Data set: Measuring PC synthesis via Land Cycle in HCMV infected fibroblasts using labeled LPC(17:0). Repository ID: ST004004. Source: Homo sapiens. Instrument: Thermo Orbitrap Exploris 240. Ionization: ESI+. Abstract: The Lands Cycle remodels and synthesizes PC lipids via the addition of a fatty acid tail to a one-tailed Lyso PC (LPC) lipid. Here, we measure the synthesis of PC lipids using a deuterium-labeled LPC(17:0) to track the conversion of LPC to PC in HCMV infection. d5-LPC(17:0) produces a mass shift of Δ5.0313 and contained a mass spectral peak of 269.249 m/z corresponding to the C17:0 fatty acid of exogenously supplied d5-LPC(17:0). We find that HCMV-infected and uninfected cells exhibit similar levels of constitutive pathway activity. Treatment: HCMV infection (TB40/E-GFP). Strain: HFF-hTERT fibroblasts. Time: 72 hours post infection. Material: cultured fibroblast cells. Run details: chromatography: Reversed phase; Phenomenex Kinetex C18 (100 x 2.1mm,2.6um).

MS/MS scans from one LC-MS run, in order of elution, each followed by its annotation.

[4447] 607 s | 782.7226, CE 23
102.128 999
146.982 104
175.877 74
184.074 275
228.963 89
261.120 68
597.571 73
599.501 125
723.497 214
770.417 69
Composition C48H96NO6+; not identified further.

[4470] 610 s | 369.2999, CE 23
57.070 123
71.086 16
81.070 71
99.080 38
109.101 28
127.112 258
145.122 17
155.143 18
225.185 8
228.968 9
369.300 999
Composition C22H41O4+; not identified further. Possibly formed in the source.

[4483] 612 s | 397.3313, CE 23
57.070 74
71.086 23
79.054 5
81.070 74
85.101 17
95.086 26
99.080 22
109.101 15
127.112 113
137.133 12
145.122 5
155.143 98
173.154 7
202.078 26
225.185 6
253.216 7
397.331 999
Composition C24H45O4+; not identified further. Possibly formed in the source.

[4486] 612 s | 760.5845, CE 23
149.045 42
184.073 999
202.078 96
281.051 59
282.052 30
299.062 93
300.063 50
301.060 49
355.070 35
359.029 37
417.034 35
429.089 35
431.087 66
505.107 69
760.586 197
C42H83NO8P+; most likely C42H82NO8P as [M+H]+. No structure assigned.

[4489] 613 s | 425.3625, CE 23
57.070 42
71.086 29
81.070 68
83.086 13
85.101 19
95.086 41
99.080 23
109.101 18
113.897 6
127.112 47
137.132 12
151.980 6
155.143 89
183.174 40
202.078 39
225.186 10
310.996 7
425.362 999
Composition C26H49O4+; not identified further. Possibly formed in the source.

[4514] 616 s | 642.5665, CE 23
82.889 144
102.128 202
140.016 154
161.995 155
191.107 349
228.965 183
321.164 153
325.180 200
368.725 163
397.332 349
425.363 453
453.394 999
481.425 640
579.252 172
Composition C38H76NO6+; not identified further. Likely class: Glycerolipids.

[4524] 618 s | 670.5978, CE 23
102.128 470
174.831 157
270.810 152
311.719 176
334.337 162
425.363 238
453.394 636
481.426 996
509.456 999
Composition C40H80NO6+; not identified further. Likely class: Glycerolipids.

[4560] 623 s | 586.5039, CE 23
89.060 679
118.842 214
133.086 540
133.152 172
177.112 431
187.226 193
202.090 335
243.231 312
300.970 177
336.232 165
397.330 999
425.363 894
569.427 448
Best ion formula, uncertain: C34H68NO6+.
